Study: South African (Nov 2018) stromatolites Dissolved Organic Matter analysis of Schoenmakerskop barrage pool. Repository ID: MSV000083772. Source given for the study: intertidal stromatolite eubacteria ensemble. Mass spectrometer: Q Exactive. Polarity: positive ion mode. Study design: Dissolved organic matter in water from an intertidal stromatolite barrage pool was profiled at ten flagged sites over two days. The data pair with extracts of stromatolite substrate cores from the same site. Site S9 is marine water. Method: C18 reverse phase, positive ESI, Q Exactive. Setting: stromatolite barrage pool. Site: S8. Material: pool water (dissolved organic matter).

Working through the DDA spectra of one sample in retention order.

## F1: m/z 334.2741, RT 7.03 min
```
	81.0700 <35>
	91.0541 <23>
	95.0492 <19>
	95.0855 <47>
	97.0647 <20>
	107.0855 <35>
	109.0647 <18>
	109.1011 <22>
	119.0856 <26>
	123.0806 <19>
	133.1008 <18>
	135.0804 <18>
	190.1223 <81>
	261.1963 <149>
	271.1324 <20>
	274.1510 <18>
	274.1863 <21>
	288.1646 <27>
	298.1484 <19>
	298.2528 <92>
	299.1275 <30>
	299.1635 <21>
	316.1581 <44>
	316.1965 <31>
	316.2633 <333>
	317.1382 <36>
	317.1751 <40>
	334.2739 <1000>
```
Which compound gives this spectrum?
Ion formula C21H36NO2+; adduct and structure open. Estimated probability 0.99.
Annotated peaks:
81.0700 C6H9+
91.0541 C7H7+
95.0492 C6H7O+
95.0855 C7H11+
97.0647 C6H9O+
107.0855 C8H11+
109.0647 C7H9O+
109.1011 C8H13+
119.0856 C9H11+
123.0806 C8H11O+
135.0804 C9H11O+ (loss of C12H25NO)
190.1223 C12H16NO+ (loss of C9H20O)
298.2528 C21H32N+ (loss of 2 H2O)
316.2633 C21H34NO+ (loss of H2O)
334.2739 C21H36NO2+ (precursor)

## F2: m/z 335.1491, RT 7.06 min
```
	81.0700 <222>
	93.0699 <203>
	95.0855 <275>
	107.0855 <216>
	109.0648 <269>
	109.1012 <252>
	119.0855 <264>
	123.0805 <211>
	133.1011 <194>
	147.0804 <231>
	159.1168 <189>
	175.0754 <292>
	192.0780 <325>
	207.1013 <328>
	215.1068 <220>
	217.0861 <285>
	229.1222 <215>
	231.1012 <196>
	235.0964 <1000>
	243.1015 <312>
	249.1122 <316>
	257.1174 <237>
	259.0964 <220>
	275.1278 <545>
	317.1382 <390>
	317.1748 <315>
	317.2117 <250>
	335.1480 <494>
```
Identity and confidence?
Ion formula C18H23O6+; adduct and structure open. Estimated probability 0.99.
Annotated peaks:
81.0700 C6H9+
93.0699 C7H9+
95.0855 C7H11+
107.0855 C8H11+
109.0648 C7H9O+
109.1012 C8H13+
119.0855 C9H11+
123.0805 C8H11O+
147.0804 C10H11O+ (loss of C8H12O5)
159.1168 C12H15+ (loss of C6H8O6)
175.0754 C11H11O2+ (loss of C7H12O4)
192.0780 C11H12O3+•
207.1013 C12H15O3+ (loss of C6H8O3)
215.1068 C14H15O2+ (loss of C4H8O4)
217.0861 C13H13O3+ (loss of C5H10O3)
229.1222 C15H17O2+ (loss of C3H6O4)
231.1012 C14H15O3+ (loss of C4H8O3)
235.0964 C13H15O4+ (loss of C5H8O2)
243.1015 C15H15O3+ (loss of C3H8O3)
249.1122 C14H17O4+ (loss of C4H6O2)
257.1174 C16H17O3+ (loss of C2H6O3)
259.0964 C15H15O4+ (loss of C3H8O2)
275.1278 C16H19O4+ (loss of C2H4O2)
317.1382 C18H21O5+ (loss of H2O)
335.1480 C18H23O6+ (precursor)

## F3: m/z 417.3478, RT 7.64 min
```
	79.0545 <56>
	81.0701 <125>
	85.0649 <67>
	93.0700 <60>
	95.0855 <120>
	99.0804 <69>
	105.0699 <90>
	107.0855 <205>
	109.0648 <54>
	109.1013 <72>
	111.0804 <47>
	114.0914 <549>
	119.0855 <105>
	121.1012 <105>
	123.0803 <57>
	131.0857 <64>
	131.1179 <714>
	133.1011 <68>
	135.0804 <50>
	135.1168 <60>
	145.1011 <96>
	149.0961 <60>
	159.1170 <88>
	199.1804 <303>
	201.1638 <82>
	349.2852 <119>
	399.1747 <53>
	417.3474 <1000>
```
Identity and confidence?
Ion formula probably C26H45N2O2+. Estimated probability 0.67.
Annotated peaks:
79.0545 C6H7+
81.0701 C6H9+
85.0649 C5H9O+
93.0700 C7H9+
95.0855 C7H11+
99.0804 C6H11O+
105.0699 C8H9+
107.0855 C8H11+
109.0648 C7H9O+
109.1013 C8H13+
111.0804 C7H11O+
114.0914 C6H12NO+
119.0855 C9H11+
123.0803 C8H11O+
131.0857 C10H11+
131.1179 C6H15N2O+
135.0804 C9H11O+
135.1168 C10H15+
145.1011 C11H13+
149.0961 C10H13O+
159.1170 C12H15+
199.1804 C11H23N2O+
201.1638 C15H21+
349.2852 C21H37N2O2+ (loss of C5H8)
417.3474 C26H45N2O2+ (precursor)

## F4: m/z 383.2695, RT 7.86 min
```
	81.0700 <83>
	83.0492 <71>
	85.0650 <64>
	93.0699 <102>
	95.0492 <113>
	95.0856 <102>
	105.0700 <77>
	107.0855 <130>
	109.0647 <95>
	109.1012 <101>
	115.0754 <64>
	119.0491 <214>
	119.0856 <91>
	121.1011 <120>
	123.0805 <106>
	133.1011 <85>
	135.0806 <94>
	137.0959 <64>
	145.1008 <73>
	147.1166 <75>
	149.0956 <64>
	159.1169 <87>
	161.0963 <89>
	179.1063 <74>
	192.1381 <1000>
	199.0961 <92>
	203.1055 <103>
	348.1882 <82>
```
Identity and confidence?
Ion formula C24H35N2O2+; adduct and structure open. Estimated probability 0.99.
Annotated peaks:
81.0700 C6H9+
83.0492 C5H7O+
85.0650 C5H9O+
93.0699 C7H9+
95.0492 C6H7O+
95.0856 C7H11+
105.0700 C8H9+
107.0855 C8H11+
109.0647 C7H9O+
109.1012 C8H13+
115.0754 C6H11O2+
119.0491 C8H7O+
119.0856 C9H11+
123.0805 C8H11O+
135.0806 C9H11O+
137.0959 C9H13O+
145.1008 C11H13+
147.1166 C11H15+
149.0956 C10H13O+
159.1169 C12H15+
161.0963 C11H13O+
179.1063 C11H15O2+
192.1381 C12H18NO+ (loss of C12H17NO)

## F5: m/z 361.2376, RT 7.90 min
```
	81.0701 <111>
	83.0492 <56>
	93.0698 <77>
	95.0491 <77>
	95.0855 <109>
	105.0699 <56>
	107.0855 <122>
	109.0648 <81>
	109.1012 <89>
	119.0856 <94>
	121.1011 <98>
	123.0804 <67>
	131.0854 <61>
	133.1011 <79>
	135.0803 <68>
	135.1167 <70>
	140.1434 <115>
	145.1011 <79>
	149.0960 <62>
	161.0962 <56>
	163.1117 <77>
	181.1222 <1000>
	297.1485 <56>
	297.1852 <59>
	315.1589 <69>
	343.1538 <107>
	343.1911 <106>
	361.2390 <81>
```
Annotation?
Ion formula C22H33O4+; adduct and structure open. Estimated probability 1.00.
Annotated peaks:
81.0701 C6H9+
83.0492 C5H7O+
93.0698 C7H9+
95.0491 C6H7O+
95.0855 C7H11+
105.0699 C8H9+
107.0855 C8H11+
109.0648 C7H9O+
109.1012 C8H13+
119.0856 C9H11+
123.0804 C8H11O+
131.0854 C10H11+
135.0803 C9H11O+
135.1167 C10H15+
145.1011 C11H13+
149.0960 C10H13O+
161.0962 C11H13O+
163.1117 C11H15O+ (loss of C11H18O3)
181.1222 C11H17O2+ (loss of C11H16O2)
297.1852 C20H25O2+ (loss of C2H8O2)
361.2390 C22H33O4+ (precursor)

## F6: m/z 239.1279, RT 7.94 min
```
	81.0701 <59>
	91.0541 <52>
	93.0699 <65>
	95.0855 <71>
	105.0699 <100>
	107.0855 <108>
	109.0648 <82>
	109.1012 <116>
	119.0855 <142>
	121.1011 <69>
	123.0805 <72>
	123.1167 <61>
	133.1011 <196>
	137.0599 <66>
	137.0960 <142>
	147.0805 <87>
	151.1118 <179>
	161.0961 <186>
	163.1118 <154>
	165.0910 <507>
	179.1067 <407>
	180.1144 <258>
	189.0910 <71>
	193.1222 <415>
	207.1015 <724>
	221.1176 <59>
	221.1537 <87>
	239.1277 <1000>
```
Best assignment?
Level 3: related to the [M+H]+ ion of Methyl jasmonate, CCC=CCC1C(=O)CCC1CC(=O)OC, with +O -H2 (+13.9793 Da). (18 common, 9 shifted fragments) Ion C13H19O4+, neutral C13H18O4. The scaffold is a hypothesis.
Annotated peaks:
81.0701 C6H9+ (loss of C7H10O4)
91.0541 C7H7+ (loss of C6H12O4)
93.0699 C7H9+ (loss of C6H10O4)
95.0855 C7H11+ (loss of C6H8O4)
105.0699 C8H9+ (loss of C5H10O4)
107.0855 C8H11+ (loss of C5H8O4)
109.0648 C7H9O+ (loss of C6H10O3)
109.1012 C8H13+ (loss of C5H6O4)
119.0855 C9H11+ (loss of C4H8O4)
123.0805 C8H11O+ (loss of C5H8O3)
123.1167 C9H15+ (loss of C4H4O4)
137.0599 C8H9O2+ (loss of C5H10O2)
137.0960 C9H13O+ (loss of C4H6O3)
147.0805 C10H11O+ (loss of C3H8O3)
151.1118 C10H15O+ (loss of C3H4O3)
161.0961 C11H13O+ (loss of C2H6O3)
163.1118 C11H15O+ (loss of C2H4O3)
165.0910 C10H13O2+ (loss of C3H6O2)
179.1067 C11H15O2+ (loss of C2H4O2)
189.0910 C12H13O2+ (loss of CH6O2)
193.1222 C12H17O2+ (loss of CH2O2)
207.1015 C12H15O3+ (loss of CH4O)
221.1176 C13H17O3+ (loss of H2O)
239.1277 C13H19O4+ (precursor)

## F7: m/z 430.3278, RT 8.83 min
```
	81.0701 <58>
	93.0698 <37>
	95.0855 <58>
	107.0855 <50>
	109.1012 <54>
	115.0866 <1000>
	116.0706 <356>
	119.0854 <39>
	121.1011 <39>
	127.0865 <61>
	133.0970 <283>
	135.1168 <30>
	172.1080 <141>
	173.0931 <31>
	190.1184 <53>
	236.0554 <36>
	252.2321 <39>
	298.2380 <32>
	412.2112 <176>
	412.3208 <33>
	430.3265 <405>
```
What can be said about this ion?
Likely formula C22H43N3O5 ([M+H]+, ion C22H44N3O5+). Estimated probability 0.82.
Chance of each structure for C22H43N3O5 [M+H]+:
CCCCCCCCCCCCC(O)CC(=O)NCC(=O)NC(CCCN)C(=O)O (in silico): 12%
something else: 88%
Annotated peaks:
81.0701 C6H9+
95.0855 C7H11+
107.0855 C8H11+
109.1012 C8H13+
115.0866 C5H11N2O+
116.0706 C5H10NO2+
127.0865 C6H11N2O+
172.1080 C7H14N3O2+
190.1184 C7H16N3O3+
430.3265 C22H44N3O5+ (precursor)

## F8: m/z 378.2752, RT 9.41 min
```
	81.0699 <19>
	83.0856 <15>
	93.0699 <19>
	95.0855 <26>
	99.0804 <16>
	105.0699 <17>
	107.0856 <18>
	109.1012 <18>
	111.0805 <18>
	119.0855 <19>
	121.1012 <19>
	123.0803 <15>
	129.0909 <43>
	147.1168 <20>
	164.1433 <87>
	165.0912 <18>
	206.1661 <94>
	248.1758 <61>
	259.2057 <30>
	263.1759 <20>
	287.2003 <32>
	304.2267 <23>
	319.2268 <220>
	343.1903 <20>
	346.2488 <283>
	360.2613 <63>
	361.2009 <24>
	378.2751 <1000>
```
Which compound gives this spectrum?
Likely formula C21H35N3O3 ([M+H]+, ion C21H36N3O3+). Estimated probability 0.94.
Annotated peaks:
81.0699 C6H9+
83.0856 C6H11+
93.0699 C7H9+
95.0855 C7H11+
99.0804 C6H11O+
105.0699 C8H9+
107.0856 C8H11+
109.1012 C8H13+
111.0805 C7H11O+
119.0855 C9H11+
123.0803 C8H11O+
129.0909 C7H13O2+
147.1168 C11H15+
164.1433 C11H18N+
165.0912 C10H13O2+
248.1758 C14H22N3O+ (loss of C7H14O2)
259.2057 C18H27O+ (loss of C3H9N3O2)
263.1759 C15H23N2O2+ (loss of C6H13NO)
287.2003 C19H27O2+ (loss of C2H9N3O)
304.2267 C19H30NO2+ (loss of C2H6N2O)
319.2268 C20H31O3+ (loss of CH5N3)
346.2488 C20H32N3O2+ (loss of CH4O)
378.2751 C21H36N3O3+ (precursor)

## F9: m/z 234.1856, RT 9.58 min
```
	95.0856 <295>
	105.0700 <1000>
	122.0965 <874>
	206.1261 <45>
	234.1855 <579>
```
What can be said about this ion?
Likely formula C15H23NO ([M+H]+, ion C15H24NO+). Likely class: Fatty Acyls. Estimated probability 0.98.
Annotated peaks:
95.0856 C7H11+ (loss of C8H13NO)
105.0700 C8H9+ (loss of C7H15NO)
122.0965 C8H12N+ (loss of C7H12O)
234.1855 C15H24NO+ (precursor)

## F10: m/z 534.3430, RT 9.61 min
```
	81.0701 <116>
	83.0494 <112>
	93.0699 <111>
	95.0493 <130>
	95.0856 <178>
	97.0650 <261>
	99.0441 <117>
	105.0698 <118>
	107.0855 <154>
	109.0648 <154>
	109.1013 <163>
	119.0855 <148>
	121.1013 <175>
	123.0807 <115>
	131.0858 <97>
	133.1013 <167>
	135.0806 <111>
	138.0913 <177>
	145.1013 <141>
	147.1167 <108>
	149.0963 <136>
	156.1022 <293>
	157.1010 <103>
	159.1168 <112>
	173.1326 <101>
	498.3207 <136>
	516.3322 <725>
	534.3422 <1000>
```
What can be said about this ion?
Ion formula C30H48NO7+; adduct and structure open. Estimated probability 0.98.
Annotated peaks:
81.0701 C6H9+
83.0494 C5H7O+
93.0699 C7H9+
95.0493 C6H7O+
95.0856 C7H11+
97.0650 C6H9O+
99.0441 C5H7O2+
105.0698 C8H9+
107.0855 C8H11+
109.0648 C7H9O+
109.1013 C8H13+
119.0855 C9H11+
123.0807 C8H11O+
131.0858 C10H11+
135.0806 C9H11O+
138.0913 C8H12NO+
145.1013 C11H13+
147.1167 C11H15+
149.0963 C10H13O+
156.1022 C8H14NO2+
157.1010 C12H13+
159.1168 C12H15+
173.1326 C13H17+
498.3207 C30H44NO5+ (loss of 2 H2O)
516.3322 C30H46NO6+ (loss of H2O)
534.3422 C30H48NO7+ (precursor)

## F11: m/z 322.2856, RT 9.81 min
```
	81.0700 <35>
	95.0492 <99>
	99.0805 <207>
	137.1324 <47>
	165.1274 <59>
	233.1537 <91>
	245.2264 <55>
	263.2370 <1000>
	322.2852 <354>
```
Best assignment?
Ion formula C19H36N3O+; adduct and structure open. Estimated probability 0.95.
Annotated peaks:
95.0492 C6H7O+
99.0805 C6H11O+
137.1324 C10H17+ (loss of C9H19N3O)
165.1274 C11H17O+ (loss of C8H19N3)
245.2264 C18H29+ (loss of CH7N3O)
263.2370 C18H31O+ (loss of CH5N3)
322.2852 C19H36N3O+ (precursor)

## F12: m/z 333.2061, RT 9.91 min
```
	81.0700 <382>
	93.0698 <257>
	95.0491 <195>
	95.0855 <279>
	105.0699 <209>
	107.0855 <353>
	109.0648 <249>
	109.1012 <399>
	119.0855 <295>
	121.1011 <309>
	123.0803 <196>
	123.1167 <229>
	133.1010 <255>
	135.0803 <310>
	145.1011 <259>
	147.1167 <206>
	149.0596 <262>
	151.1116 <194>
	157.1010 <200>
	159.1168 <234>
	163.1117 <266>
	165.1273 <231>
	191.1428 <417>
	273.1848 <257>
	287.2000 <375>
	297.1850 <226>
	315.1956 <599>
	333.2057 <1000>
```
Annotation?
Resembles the [M+H]+ spectrum of 3,8,12,16-tetramethyl-7,18-dioxatricyclo[13.3.0.06,8]octadeca-2,11,15-trien-17-one (CC1=CCCC2(C)OC2CCC(C)=CC2OC(=O)C(C)=C2CC1, m/z 317.2111); the precursor differs by +O. 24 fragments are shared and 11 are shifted. Formula C20H28O4, [M+H]+. The scaffold is a hypothesis.
Annotated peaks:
81.0700 C6H9+
93.0698 C7H9+
95.0855 C7H11+
105.0699 C8H9+
107.0855 C8H11+
109.0648 C7H9O+
109.1012 C8H13+
119.0855 C9H11+
123.0803 C8H11O+
135.0803 C9H11O+ (loss of C11H18O3)
145.1011 C11H13+ (loss of C9H16O4)
147.1167 C11H15+ (loss of C9H14O4)
151.1116 C10H15O+ (loss of C10H14O3)
157.1010 C12H13+ (loss of C8H16O4)
159.1168 C12H15+ (loss of C8H14O4)
163.1117 C11H15O+ (loss of C9H14O3)
165.1273 C11H17O+ (loss of C9H12O3)
273.1848 C18H25O2+ (loss of C2H4O2)
287.2000 C19H27O2+ (loss of CH2O2)
297.1850 C20H25O2+ (loss of 2 H2O)
315.1956 C20H27O3+ (loss of H2O)
333.2057 C20H29O4+ (precursor)

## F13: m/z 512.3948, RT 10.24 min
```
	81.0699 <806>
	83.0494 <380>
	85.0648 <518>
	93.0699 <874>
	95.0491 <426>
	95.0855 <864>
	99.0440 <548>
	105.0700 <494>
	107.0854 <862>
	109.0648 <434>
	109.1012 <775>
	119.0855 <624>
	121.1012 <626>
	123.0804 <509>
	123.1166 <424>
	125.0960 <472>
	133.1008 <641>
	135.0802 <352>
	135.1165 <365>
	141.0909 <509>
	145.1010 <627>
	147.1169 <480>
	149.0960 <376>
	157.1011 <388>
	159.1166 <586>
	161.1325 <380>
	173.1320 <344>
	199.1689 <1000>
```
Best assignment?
Ion formula probably C29H54NO6+. Estimated probability 0.79.
Annotated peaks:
81.0699 C6H9+
83.0494 C5H7O+
85.0648 C5H9O+
93.0699 C7H9+
95.0491 C6H7O+
95.0855 C7H11+
99.0440 C5H7O2+
105.0700 C8H9+
107.0854 C8H11+
109.0648 C7H9O+
109.1012 C8H13+
119.0855 C9H11+
123.0804 C8H11O+
123.1166 C9H15+
125.0960 C8H13O+
135.0802 C9H11O+
135.1165 C10H15+
141.0909 C8H13O2+
145.1010 C11H13+
147.1169 C11H15+
149.0960 C10H13O+
157.1011 C12H13+
159.1166 C12H15+
161.1325 C12H17+
173.1320 C13H17+
199.1689 C12H23O2+

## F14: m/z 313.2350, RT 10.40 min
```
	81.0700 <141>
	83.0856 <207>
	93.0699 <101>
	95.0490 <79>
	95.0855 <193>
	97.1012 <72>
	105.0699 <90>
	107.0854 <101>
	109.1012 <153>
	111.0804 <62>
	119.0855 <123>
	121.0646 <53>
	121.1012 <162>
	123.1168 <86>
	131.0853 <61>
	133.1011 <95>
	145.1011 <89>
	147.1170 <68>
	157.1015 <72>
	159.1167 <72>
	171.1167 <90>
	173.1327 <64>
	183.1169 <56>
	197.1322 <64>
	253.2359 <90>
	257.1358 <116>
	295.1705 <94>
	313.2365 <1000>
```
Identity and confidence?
Likely formula C16H34O4 ([M+Na]+, ion C16H34NaO4+). This ion alone may not settle the call. Estimated probability 0.93.
Annotated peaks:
81.0700 C6H9+
83.0856 C6H11+
93.0699 C7H9+
95.0490 C6H7O+
95.0855 C7H11+
97.1012 C7H13+
105.0699 C8H9+
107.0854 C8H11+
109.1012 C8H13+
111.0804 C7H11O+
119.0855 C9H11+ (loss of C7H23NaO4)
123.1168 C9H15+ (loss of C7H19NaO4)
147.1170 C11H15+ (loss of C5H19NaO4)
313.2365 C16H34NaO4+ (precursor)

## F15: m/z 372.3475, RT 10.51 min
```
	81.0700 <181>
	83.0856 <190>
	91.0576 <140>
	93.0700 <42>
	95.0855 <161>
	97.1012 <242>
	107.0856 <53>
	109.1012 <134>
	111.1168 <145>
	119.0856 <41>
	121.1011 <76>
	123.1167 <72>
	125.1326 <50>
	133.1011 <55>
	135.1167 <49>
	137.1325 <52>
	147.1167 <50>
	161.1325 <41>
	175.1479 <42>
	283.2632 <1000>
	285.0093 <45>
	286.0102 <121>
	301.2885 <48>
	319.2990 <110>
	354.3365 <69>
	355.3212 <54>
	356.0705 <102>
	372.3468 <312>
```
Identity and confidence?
Ion formula C22H46NO3+; adduct and structure open. Estimated probability 0.94.
Annotated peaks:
81.0700 C6H9+
83.0856 C6H11+
93.0700 C7H9+
95.0855 C7H11+
97.1012 C7H13+
107.0856 C8H11+
109.1012 C8H13+
111.1168 C8H15+
119.0856 C9H11+
123.1167 C9H15+
125.1326 C9H17+
135.1167 C10H15+
137.1325 C10H17+
147.1167 C11H15+
161.1325 C12H17+
175.1479 C13H19+ (loss of C9H27NO3)
283.2632 C18H35O2+ (loss of C4H11NO)
301.2885 C22H37+ (loss of H9NO3)
319.2990 C22H39O+ (loss of 2 H2O + NH3)
354.3365 C22H44NO2+ (loss of H2O)
355.3212 C22H43O3+ (loss of NH3)
372.3468 C22H46NO3+ (precursor)

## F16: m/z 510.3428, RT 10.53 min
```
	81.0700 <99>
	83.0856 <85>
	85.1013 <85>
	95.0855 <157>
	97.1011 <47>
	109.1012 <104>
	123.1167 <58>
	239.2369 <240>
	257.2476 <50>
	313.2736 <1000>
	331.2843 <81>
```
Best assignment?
Formula only (level 4): ion C28H48NO7+; adduct uncertain.
Annotated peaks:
81.0700 C6H9+
83.0856 C6H11+
85.1013 C6H13+
95.0855 C7H11+
97.1011 C7H13+
109.1012 C8H13+
123.1167 C9H15+
239.2369 C16H31O+
257.2476 C16H33O2+
313.2736 C19H37O3+ (loss of C9H11NO4)
331.2843 C19H39O4+ (loss of C9H9NO3)

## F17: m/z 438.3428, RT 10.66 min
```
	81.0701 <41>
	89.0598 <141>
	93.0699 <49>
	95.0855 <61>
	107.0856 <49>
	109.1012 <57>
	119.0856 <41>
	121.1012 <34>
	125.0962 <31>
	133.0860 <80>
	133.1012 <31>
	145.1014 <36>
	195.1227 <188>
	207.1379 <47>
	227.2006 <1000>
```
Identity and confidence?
Likely formula C22H44O7 ([M+NH4]+, ion C22H48NO7+). Estimated probability 0.98.
Chance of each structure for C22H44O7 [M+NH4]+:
CCCCCCCCCCCC(=O)OCCOCCOCCOCCOCCO: 44%
something else: 56%
Annotated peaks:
81.0701 C6H9+
89.0598 C4H9O2+
93.0699 C7H9+
95.0855 C7H11+
107.0856 C8H11+
109.1012 C8H13+
119.0856 C9H11+
195.1227 C8H19O5+
207.1379 C13H19O2+
227.2006 C14H27O2+

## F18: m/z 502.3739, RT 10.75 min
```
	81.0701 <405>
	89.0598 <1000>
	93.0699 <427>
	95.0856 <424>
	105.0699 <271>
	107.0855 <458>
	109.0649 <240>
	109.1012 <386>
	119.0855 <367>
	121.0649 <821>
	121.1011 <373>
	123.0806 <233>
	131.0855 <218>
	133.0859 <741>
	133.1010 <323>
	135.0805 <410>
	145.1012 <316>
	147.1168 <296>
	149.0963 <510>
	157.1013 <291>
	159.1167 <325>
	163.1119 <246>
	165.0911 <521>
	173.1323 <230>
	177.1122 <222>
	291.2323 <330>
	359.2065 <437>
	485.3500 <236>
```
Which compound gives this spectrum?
Ion formula C27H52NO7+; adduct and structure open. Estimated probability 1.00.
Annotated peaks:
81.0701 C6H9+
93.0699 C7H9+
95.0856 C7H11+
105.0699 C8H9+
107.0855 C8H11+
109.0649 C7H9O+
109.1012 C8H13+
119.0855 C9H11+
121.0649 C8H9O+
123.0806 C8H11O+
131.0855 C10H11+
135.0805 C9H11O+
145.1012 C11H13+
147.1168 C11H15+
149.0963 C10H13O+
157.1013 C12H13+
159.1167 C12H15+
163.1119 C11H15O+
165.0911 C10H13O2+
173.1323 C13H17+
359.2065 C18H31O7+ (loss of C9H21N)

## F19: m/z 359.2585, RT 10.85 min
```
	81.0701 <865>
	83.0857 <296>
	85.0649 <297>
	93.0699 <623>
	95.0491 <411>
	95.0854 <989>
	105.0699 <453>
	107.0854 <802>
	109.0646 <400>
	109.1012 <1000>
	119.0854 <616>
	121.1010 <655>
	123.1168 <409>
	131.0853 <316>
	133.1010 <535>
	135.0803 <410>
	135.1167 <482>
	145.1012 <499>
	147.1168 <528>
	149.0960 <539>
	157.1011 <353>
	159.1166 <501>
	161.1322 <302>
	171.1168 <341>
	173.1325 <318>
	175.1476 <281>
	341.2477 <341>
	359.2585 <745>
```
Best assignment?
Ion formula C23H35O3+; adduct and structure open. Estimated probability 1.00.
Annotated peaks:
81.0701 C6H9+
83.0857 C6H11+
85.0649 C5H9O+
93.0699 C7H9+
95.0491 C6H7O+
95.0854 C7H11+
105.0699 C8H9+
107.0854 C8H11+
109.0646 C7H9O+
109.1012 C8H13+
119.0854 C9H11+
123.1168 C9H15+
131.0853 C10H11+
135.0803 C9H11O+
135.1167 C10H15+
145.1012 C11H13+
147.1168 C11H15+
149.0960 C10H13O+
157.1011 C12H13+
159.1166 C12H15+
161.1322 C12H17+ (loss of C11H18O3)
171.1168 C13H15+ (loss of C10H20O3)
173.1325 C13H17+ (loss of C10H18O3)
175.1476 C13H19+ (loss of C10H16O3)
341.2477 C23H33O2+ (loss of H2O)
359.2585 C23H35O3+ (precursor)

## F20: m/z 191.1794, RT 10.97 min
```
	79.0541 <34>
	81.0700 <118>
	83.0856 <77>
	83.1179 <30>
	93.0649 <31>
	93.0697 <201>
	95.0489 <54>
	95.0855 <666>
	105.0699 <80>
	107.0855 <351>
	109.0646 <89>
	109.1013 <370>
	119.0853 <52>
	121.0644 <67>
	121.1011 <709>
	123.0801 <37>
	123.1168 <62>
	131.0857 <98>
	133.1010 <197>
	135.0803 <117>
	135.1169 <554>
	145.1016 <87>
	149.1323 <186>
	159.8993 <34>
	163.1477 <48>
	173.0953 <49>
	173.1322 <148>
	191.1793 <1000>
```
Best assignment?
Ion formula C14H23+; adduct and structure open. Estimated probability 1.00.
Annotated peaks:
79.0541 C6H7+ (loss of C8H16)
81.0700 C6H9+ (loss of C8H14)
83.0856 C6H11+ (loss of C8H12)
93.0697 C7H9+ (loss of C7H14)
95.0855 C7H11+ (loss of C7H12)
105.0699 C8H9+ (loss of C6H14)
107.0855 C8H11+ (loss of C6H12)
109.1013 C8H13+ (loss of C6H10)
119.0853 C9H11+ (loss of C5H12)
123.1168 C9H15+ (loss of C5H8)
135.1169 C10H15+ (loss of C4H8)
149.1323 C11H17+ (loss of C3H6)
163.1477 C12H19+ (loss of C2H4)
191.1793 C14H23+ (precursor)

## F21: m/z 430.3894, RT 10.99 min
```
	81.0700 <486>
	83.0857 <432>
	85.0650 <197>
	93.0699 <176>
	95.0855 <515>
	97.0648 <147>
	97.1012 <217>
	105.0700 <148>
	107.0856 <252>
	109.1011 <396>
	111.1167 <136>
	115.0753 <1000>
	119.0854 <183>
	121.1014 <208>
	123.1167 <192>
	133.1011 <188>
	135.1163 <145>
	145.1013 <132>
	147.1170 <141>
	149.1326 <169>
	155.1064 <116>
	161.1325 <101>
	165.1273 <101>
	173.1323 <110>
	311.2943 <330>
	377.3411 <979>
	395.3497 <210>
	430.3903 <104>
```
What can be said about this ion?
Likely formula C25H48O4 ([M+NH4]+, ion C25H52NO4+). Estimated probability 0.95.
Annotated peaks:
81.0700 C6H9+
83.0857 C6H11+
85.0650 C5H9O+
93.0699 C7H9+
95.0855 C7H11+
97.0648 C6H9O+
97.1012 C7H13+
105.0700 C8H9+
107.0856 C8H11+
109.1011 C8H13+
111.1167 C8H15+
115.0753 C6H11O2+
119.0854 C9H11+
123.1167 C9H15+
135.1163 C10H15+
145.1013 C11H13+
147.1170 C11H15+
149.1326 C11H17+
155.1064 C9H15O2+
161.1325 C12H17+
165.1273 C11H17O+
173.1323 C13H17+
311.2943 C20H39O2+ (loss of C5H13NO2)
377.3411 C25H45O2+ (loss of 2 H2O + NH3)
430.3903 C25H52NO4+ (precursor)

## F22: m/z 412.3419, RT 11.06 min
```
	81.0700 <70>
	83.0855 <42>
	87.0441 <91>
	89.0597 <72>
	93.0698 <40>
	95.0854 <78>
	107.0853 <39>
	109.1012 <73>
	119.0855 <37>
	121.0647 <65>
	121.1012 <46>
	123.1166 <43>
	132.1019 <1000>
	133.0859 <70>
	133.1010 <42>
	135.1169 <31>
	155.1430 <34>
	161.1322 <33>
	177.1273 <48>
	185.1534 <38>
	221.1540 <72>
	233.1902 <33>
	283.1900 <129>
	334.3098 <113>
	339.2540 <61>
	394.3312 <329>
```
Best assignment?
Ion formula C24H46NO4+; adduct and structure open. Likely class: Carboxylic acids and derivatives. Estimated probability 0.99.
Annotated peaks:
81.0700 C6H9+
83.0855 C6H11+
87.0441 C4H7O2+
95.0854 C7H11+
109.1012 C8H13+
121.0647 C8H9O+
123.1166 C9H15+
132.1019 C6H14NO2+
177.1273 C12H17O+
221.1540 C14H21O2+ (loss of C10H25NO2)
283.1900 C16H27O4+ (loss of C8H19N)
334.3098 C22H40NO+ (loss of C2H6O3)
394.3312 C24H44NO3+ (loss of H2O)
